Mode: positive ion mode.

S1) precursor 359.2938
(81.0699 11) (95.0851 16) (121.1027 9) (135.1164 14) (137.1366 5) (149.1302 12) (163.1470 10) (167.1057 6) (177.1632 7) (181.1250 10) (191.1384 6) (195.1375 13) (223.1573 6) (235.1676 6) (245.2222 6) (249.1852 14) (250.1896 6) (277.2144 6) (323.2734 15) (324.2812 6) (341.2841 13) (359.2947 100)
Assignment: Composition C24H39O2+; not identified further. Confidence 1.00. It comes off at 5.2 min.
Peak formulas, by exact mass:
- 81.0699 C6H9+
- 95.0851 C7H11+
- 135.1164 C10H15+
- 163.1470 C12H19+ (C12H20O2 lost)
- 167.1057 C10H15O2+ (C14H24 lost)
- 177.1632 C13H21+ (C11H18O2 lost)
- 195.1375 C12H19O2+ (C12H20 lost)
- 235.1676 C15H23O2+ (C9H16 lost)
- 249.1852 C16H25O2+ (C8H14 lost)
- 277.2144 C18H29O2+ (C6H10 lost)
- 323.2734 C24H35+ (2 H2O lost)
- 324.2812 C24H36+•
- 341.2841 C24H37O+ (H2O lost)
- 359.2947 C24H39O2+ (precursor)

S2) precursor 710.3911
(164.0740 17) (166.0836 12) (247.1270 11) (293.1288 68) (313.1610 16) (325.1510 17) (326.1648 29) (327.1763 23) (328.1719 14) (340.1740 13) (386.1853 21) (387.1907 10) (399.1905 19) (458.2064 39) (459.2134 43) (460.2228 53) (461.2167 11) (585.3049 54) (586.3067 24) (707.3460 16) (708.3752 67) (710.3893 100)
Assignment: Not annotated. It comes off at 3.0 min.

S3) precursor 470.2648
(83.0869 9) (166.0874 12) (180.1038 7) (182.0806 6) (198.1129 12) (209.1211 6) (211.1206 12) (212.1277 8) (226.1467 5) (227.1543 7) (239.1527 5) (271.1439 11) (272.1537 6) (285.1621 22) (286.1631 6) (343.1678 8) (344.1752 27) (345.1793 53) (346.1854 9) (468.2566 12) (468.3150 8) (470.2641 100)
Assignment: Unassigned. It comes off at 2.8 min.

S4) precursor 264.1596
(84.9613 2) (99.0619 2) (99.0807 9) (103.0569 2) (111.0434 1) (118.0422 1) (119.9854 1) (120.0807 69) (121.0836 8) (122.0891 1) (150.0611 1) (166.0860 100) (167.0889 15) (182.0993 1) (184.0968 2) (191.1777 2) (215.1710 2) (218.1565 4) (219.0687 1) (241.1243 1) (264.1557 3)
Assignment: Putatively Phe-C6:0 (C15H21NO3, [M+H]+): CCCCCC(=O)NC(Cc1ccccc1)C(=O)O. It comes off at 3.3 min.
Peak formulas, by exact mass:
- 99.0807 C6H11O+ (C9H11NO2 lost)
- 120.0807 C8H10N+ phenylalanine immonium
- 166.0860 C9H12NO2+ (C6H10O lost)

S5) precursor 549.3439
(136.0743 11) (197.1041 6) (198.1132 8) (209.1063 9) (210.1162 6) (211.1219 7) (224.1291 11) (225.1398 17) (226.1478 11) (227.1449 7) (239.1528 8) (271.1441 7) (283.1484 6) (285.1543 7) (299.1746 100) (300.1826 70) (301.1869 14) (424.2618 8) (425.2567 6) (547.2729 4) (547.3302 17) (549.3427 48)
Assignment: Not annotated. It comes off at 3.1 min.

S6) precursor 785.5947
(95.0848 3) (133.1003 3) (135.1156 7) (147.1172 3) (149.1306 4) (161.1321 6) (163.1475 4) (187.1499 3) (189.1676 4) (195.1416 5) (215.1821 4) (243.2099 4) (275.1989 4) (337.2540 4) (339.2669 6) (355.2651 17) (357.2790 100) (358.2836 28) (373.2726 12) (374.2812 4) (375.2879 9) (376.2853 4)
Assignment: Composition C48H81O8+; not identified further. Confidence 1.00. It comes off at 4.2 min.
Peak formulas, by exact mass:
- 135.1156 C10H15+
- 161.1321 C12H17+
- 163.1475 C12H19+
- 339.2669 C24H35O+
- 355.2651 C24H35O2+
- 357.2790 C24H37O2+
- 373.2726 C24H37O3+
- 375.2879 C24H39O3+

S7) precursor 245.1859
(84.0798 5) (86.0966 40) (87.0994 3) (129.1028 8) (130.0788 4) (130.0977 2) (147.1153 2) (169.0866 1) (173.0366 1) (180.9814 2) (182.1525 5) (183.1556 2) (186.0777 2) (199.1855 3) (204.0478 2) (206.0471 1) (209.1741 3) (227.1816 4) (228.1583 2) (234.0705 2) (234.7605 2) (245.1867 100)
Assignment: C12H25N2O3+; most likely C12H24N2O3 as [M+H]+. No structure assigned. Class: Carboxylic acids and derivatives. Confidence 0.90. It comes off at 1.7 min.
Candidates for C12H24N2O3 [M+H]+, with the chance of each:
- 0.10 Leucylleucine, CC(C)CC(N)C(=O)NC(CC(C)C)C(=O)O
- 0.07 H-Leu-Ile-OH, CCC(C)C(NC(=O)C(N)CC(C)C)C(=O)O
- 0.83 none of these
Peak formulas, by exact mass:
- 84.0798 C5H10N+ (C7H15NO3 lost)
- 86.0966 C5H12N+ (C7H13NO3 lost)
- 129.1028 C6H13N2O+ (C6H12O2 lost)
- 182.1525 C11H20NO+ (CH5NO2 lost)
- 228.1583 C12H22NO3+ (NH3 lost)
- 245.1867 C12H25N2O3+ (precursor)

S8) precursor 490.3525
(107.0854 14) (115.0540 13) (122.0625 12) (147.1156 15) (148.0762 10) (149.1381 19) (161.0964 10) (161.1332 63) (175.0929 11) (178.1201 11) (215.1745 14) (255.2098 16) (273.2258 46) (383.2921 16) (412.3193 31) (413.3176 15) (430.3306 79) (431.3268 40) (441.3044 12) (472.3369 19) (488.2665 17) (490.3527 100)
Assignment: Composition C29H48NO5+; not identified further. Confidence 0.93. It comes off at 3.1 min.
Candidates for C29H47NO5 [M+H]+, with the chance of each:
- 0.07 CC(=O)OC1CC2C3CCC4C(=O)C(O)CCC4(C)C3CCC2(C)C1C(C)C1NCC(C)CC1O
- 0.03 CC(=O)OC1CC(CO)CNC12OC1CC3C4CCC5CC(O)CCC5(C)C4CCC3(C)C1C2C (in silico)
- 0.90 none of these
Peak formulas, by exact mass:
- 107.0854 C8H11+
- 115.0540 C9H7+
- 147.1156 C11H15+
- 148.0762 C9H10NO+
- 161.0964 C11H13O+
- 161.1332 C12H17+
- 255.2098 C19H27+
- 383.2921 C26H39O2+ (C3H9NO3 lost)
- 412.3193 C27H42NO2+ (C2H6O3 lost)
- 430.3306 C27H44NO3+ (C2H4O2 lost)
- 490.3527 C29H48NO5+ (precursor)

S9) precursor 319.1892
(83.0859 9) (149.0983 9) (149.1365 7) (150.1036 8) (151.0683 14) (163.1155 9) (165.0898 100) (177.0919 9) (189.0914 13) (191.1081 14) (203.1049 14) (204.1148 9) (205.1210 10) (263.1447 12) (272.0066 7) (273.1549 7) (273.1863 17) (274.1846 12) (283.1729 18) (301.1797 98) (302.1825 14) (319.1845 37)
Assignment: Composition C19H27O4+; not identified further. Confidence 0.97. It comes off at 3.5 min.
Peak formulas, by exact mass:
- 83.0859 C6H11+
- 165.0898 C10H13O2+ (C9H14O2 lost)
- 177.0919 C11H13O2+ (C8H14O2 lost)
- 189.0914 C12H13O2+ (C7H14O2 lost)
- 205.1210 C13H17O2+ (C6H10O2 lost)
- 273.1863 C18H25O2+ (CH2O2 lost)
- 301.1797 C19H25O3+ (H2O lost)

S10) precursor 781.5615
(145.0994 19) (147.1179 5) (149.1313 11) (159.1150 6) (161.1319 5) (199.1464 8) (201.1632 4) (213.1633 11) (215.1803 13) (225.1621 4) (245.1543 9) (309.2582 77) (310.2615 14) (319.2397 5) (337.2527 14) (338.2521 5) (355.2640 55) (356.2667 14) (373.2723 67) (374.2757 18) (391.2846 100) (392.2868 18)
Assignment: Composition C48H77O8+; not identified further. Confidence 1.00. It comes off at 3.9 min.
Peak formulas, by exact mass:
- 149.1313 C11H17+
- 161.1319 C12H17+
- 201.1632 C15H21+
- 213.1633 C16H21+
- 215.1803 C16H23+
- 225.1621 C17H21+
- 245.1543 C16H21O2+
- 309.2582 C23H33+
- 319.2397 C24H31+
- 337.2527 C24H33O+
- 355.2640 C24H35O2+
- 373.2723 C24H37O3+
- 391.2846 C24H39O4+

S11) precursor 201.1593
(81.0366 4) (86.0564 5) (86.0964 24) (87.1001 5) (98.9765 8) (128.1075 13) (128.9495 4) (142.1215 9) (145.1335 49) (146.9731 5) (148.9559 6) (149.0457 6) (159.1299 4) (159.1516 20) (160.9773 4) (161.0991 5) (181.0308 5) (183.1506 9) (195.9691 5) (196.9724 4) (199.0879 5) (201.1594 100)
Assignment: C10H21N2O2+; most likely C10H20N2O2 as [M+H]+. No structure assigned. Confidence 0.96. It comes off at 1.4 min.
Candidates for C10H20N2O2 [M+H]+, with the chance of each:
- 0.12 CCC(=O)NCCCCCNC(C)=O (in silico)
- 0.88 none of these
Peak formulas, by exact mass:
- 86.0964 C5H12N+ (C5H9NO2 lost)
- 128.1075 C7H14NO+ (C3H7NO lost)
- 142.1215 C8H16NO+ (C2H5NO lost)
- 145.1335 C7H17N2O+ (C3H4O lost)
- 201.1594 C10H21N2O2+ (precursor)

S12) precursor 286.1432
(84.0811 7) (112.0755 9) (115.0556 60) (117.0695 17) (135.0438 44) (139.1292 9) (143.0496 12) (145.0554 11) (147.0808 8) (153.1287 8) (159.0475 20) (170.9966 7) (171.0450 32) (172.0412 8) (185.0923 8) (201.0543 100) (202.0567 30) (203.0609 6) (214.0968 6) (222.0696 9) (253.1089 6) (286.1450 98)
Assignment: Composition C17H20NO3+; not identified further. Confidence 1.00. It comes off at 3.8 min.
Peak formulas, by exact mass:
- 84.0811 C5H10N+
- 112.0755 C6H10NO+ (C11H10O2 lost)
- 117.0695 C9H9+ (C8H11NO3 lost)
- 135.0438 C8H7O2+ (C9H13NO lost)
- 143.0496 C10H7O+ (C7H13NO2 lost)
- 147.0808 C10H11O+ (C7H9NO2 lost)
- 171.0450 C11H7O2+ (C6H13NO lost)
- 201.0543 C12H9O3+ (C5H11N lost)
- 286.1450 C17H20NO3+ (precursor)

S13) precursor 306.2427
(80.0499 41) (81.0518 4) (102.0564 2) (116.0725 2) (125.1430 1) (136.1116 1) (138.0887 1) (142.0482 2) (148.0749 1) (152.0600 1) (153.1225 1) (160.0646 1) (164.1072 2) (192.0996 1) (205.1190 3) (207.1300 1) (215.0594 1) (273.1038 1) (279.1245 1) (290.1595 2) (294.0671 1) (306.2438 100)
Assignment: Composition C19H32NO2+; not identified further. Confidence 0.92. It comes off at 3.1 min.
Peak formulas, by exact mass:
- 80.0499 C5H6N+
- 164.1072 C10H14NO+ (C9H18O lost)
- 306.2438 C19H32NO2+ (precursor)

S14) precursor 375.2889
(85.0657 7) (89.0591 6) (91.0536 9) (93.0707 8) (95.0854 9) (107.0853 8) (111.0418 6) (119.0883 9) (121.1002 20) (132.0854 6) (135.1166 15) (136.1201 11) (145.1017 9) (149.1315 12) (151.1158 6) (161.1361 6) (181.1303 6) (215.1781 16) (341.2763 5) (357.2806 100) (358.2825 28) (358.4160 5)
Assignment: Composition C24H39O3+; not identified further. Class: Steroids and steroid derivatives. Confidence 0.99. It comes off at 3.8 min.
Peak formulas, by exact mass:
- 85.0657 C5H9O+
- 91.0536 C7H7+
- 93.0707 C7H9+
- 95.0854 C7H11+
- 107.0853 C8H11+
- 121.1002 C9H13+
- 135.1166 C10H15+
- 145.1017 C11H13+
- 149.1315 C11H17+
- 215.1781 C16H23+ (C8H16O3 lost)
- 357.2806 C24H37O2+ (H2O lost)

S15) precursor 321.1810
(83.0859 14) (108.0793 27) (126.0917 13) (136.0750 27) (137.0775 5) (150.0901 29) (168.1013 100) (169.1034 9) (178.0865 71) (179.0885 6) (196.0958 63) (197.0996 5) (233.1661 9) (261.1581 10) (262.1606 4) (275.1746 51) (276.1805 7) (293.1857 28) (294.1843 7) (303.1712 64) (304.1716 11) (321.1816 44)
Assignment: C17H25N2O4+; most likely C17H24N2O4 as [M+H]+. No structure assigned. Confidence 0.90. It comes off at 2.8 min.
Peak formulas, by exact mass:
- 83.0859 C6H11+
- 126.0917 C7H12NO+ (C10H13NO3 lost)
- 136.0750 C8H10NO+ (C9H15NO3 lost)
- 150.0901 C9H12NO+ (C8H13NO3 lost)
- 168.1013 C9H14NO2+ (C8H11NO2 lost)
- 178.0865 C10H12NO2+ (C7H13NO2 lost)
- 196.0958 C10H14NO3+ (C7H11NO lost)
- 233.1661 C14H21N2O+ (C3H4O3 lost)
- 261.1581 C15H21N2O2+ (C2H4O2 lost)
- 275.1746 C16H23N2O2+ (CH2O2 lost)
- 293.1857 C16H25N2O3+ (CO lost)
- 303.1712 C17H23N2O3+ (H2O lost)
- 321.1816 C17H25N2O4+ (precursor)

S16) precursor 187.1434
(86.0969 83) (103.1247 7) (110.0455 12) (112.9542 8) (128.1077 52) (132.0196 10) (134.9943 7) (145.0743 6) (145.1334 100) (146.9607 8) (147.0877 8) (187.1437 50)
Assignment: N-(5-acetamidopentyl)acetamide, CC(=O)NCCCCCNC(C)=O; C9H18N2O2, [M+H]+. No standard was run. Confidence 0.97. It comes off at 0.8 min.
Candidates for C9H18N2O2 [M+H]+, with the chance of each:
- 0.97 N-(5-acetamidopentyl)acetamide, CC(=O)NCCCCCNC(C)=O
- 0.03 none of these
Peak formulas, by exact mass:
- 86.0969 C5H12N+ (C4H7NO2 lost)
- 128.1077 C7H14NO+ (C2H5NO lost)
- 145.1334 C7H17N2O+ (C2H2O lost)
- 187.1437 C9H19N2O2+ (precursor)

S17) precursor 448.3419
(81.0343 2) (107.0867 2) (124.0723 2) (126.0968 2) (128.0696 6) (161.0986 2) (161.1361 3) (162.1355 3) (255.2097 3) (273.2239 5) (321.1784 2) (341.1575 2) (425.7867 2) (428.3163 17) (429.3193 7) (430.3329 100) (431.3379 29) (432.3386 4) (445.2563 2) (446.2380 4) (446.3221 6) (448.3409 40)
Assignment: Composition C27H46NO4+; not identified further. Confidence 1.00. It comes off at 2.9 min.
Peak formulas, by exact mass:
- 128.0696 C6H10NO2+
- 430.3329 C27H44NO3+ (H2O lost)
- 448.3409 C27H46NO4+ (precursor)

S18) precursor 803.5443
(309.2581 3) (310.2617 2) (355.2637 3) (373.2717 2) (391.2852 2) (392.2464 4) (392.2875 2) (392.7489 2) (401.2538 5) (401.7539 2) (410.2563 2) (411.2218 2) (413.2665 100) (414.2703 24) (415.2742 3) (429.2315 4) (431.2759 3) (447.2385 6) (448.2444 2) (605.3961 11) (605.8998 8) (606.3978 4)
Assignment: Composition C48H76NaO8+; not identified further. Class: Steroids and steroid derivatives. Confidence 1.00. It comes off at 3.9 min.
Peak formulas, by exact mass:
- 401.2538 C21H37O7+
- 447.2385 C25H35O7+

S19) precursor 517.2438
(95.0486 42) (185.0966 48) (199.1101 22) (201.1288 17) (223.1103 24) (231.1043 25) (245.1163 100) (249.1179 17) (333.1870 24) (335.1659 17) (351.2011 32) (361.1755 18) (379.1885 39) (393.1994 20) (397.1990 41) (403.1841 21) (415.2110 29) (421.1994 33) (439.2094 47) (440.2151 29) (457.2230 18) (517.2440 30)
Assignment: C28H37O9+; most likely C28H36O9 as [M+H]+. No structure assigned. Confidence 0.92. It comes off at 3.2 min.
Peak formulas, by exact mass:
- 95.0486 C6H7O+
- 185.0966 C13H13O+
- 223.1103 C16H15O+
- 245.1163 C15H17O3+
- 335.1659 C22H23O3+ (C6H14O6 lost)
- 351.2011 C16H31O8+ (C12H6O lost)
- 379.1885 C24H27O4+ (C4H10O5 lost)
- 397.1990 C24H29O5+ (C4H8O4 lost)
- 415.2110 C24H31O6+ (C4H6O3 lost)
- 421.1994 C26H29O5+ (C2H8O4 lost)
- 439.2094 C26H31O6+ (C2H6O3 lost)
- 457.2230 C26H33O7+ (C2H4O2 lost)
- 517.2440 C28H37O9+ (precursor)

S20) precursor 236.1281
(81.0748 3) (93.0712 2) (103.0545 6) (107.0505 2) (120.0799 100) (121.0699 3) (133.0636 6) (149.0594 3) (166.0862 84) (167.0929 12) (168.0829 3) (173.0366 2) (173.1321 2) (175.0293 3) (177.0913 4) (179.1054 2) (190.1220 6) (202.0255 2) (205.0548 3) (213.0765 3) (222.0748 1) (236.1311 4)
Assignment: [M+H]+ of Phe-C4:0 (C13H17NO3); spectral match. CCCC(=O)NC(Cc1ccccc1)C(=O)O. It comes off at 2.9 min.
Peak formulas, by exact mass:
- 103.0545 C8H7+ (C5H11NO3 lost)
- 120.0799 C8H10N+ phenylalanine immonium
- 149.0594 C9H9O2+ (C4H9NO lost)
- 166.0862 C9H12NO2+ (C4H6O lost)
- 167.0929 C9H13NO2+•
- 190.1220 C12H16NO+ (CH2O2 lost)

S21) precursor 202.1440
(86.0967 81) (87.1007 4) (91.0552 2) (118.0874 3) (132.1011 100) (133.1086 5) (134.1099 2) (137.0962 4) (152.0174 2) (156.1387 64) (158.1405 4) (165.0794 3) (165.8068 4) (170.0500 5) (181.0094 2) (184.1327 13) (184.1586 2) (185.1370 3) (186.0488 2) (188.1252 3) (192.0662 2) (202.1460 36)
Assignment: C10H20NO3+; most likely C10H19NO3 as [M+H]+. No structure assigned. Confidence 0.82. It comes off at 2.8 min.
Candidates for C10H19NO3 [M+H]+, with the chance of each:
- 0.06 3-methyl-2-(2-methylpropanoylamino)pentanoic acid, CCC(C)C(NC(=O)C(C)C)C(=O)O
- 0.04 C4:0 N-Acyl Leucine, CCCC(=O)NC(CC(C)C)C(=O)O
- 0.90 none of these
Peak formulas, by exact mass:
- 86.0967 C5H12N+ (C5H8O3 lost)
- 132.1011 C6H14NO2+ (C4H6O lost)
- 156.1387 C9H18NO+ (CH2O2 lost)
- 184.1327 C10H18NO2+ (H2O lost)

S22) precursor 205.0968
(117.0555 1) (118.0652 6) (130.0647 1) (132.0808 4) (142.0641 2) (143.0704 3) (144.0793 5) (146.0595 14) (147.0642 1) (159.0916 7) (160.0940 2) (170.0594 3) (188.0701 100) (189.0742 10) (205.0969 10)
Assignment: C11H12N2O2, seen as [M+H]+. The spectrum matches Tryptophan, NC(Cc1c[nH]c2ccccc12)C(=O)O (MSI level 2). Alternative with the same formula: O=C(O)CNCc1c[nH]c2ccccc12. It comes off at 0.9 min.
Peak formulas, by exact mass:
- 118.0652 C8H8N+ (C3H5NO2 lost)
- 132.0808 C9H10N+ (C2H3NO2 lost)
- 146.0595 C9H8NO+ (C2H5NO lost)
- 159.0916 C10H11N2+ (CH2O2 lost)
- 170.0594 C11H8NO+ (H2O + NH3 lost)
- 188.0701 C11H10NO2+ (NH3 lost)
- 205.0969 C11H13N2O2+ (precursor)

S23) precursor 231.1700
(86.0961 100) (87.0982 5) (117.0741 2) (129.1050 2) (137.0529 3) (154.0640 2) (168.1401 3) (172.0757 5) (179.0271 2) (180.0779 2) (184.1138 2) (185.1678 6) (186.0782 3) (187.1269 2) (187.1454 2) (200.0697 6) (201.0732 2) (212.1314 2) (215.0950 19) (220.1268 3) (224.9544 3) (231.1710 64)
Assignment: C11H23N2O3+; most likely C11H22N2O3 as [M+H]+. No structure assigned. Confidence 0.92. It comes off at 0.7 min.
Peak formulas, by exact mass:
- 86.0961 C5H12N+ (C6H11NO3 lost)
- 231.1710 C11H23N2O3+ (precursor)

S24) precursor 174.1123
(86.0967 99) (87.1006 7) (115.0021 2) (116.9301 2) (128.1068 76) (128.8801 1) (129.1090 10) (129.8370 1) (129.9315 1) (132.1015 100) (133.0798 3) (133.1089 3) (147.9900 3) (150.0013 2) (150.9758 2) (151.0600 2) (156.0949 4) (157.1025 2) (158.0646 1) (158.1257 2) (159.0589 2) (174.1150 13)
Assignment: [M+H]+, C8H15NO3, CC(=O)NC(CC(C)C)C(=O)O, N-acetyl-l-leucine [level 2] Regioisomers cannot be ruled out by MS2. It comes off at 2.4 min.
Peak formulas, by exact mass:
- 86.0967 C5H12N+ (C3H4O3 lost)
- 128.1068 C7H14NO+ (CH2O2 lost)
- 132.1015 C6H14NO2+ (C2H2O lost)

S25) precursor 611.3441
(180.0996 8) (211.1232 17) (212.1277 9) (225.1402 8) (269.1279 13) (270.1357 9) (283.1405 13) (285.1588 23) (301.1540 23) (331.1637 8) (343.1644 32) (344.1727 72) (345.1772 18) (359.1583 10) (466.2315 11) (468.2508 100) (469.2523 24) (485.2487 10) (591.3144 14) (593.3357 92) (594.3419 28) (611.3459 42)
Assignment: C33H47N4O7+; most likely C33H46N4O7 as [M+H]+. No structure assigned. Class: Tetrapyrroles and derivatives. Confidence 0.94. It comes off at 2.8 min.
Candidates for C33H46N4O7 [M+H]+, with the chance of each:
- 0.06 CCC1C(C=C2NC(Cc3[nH]c(CC4NC(=O)C(C(C)O)=C4C)c(C)c3CCC(=O)O)=C(CCC(=O)O)C2C)NC(=O)C1C
- 0.06 CC=C1C(O)NC(Cc2[nH]c(C=c3[nH]c(=C(O)C4NC(=O)C(C)C4CC)c(C)c3CCC(=O)O)c(CCC(=O)O)c2C)C1C
- 0.88 none of these
Peak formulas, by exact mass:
- 211.1232 C14H15N2+
- 212.1277 C11H18NO3+
- 269.1279 C16H17N2O2+
- 283.1405 C12H19N4O4+
- 285.1588 C17H21N2O2+
- 301.1540 C17H21N2O3+
- 331.1637 C18H23N2O4+
- 343.1644 C19H23N2O4+
- 344.1727 C19H24N2O4+•
- 359.1583 C19H23N2O5+
- 466.2315 C26H32N3O5+ (C7H15NO2 lost)
- 485.2487 C26H35N3O6+•
- 593.3357 C33H45N4O6+ (H2O lost)
- 611.3459 C33H47N4O7+ (precursor)
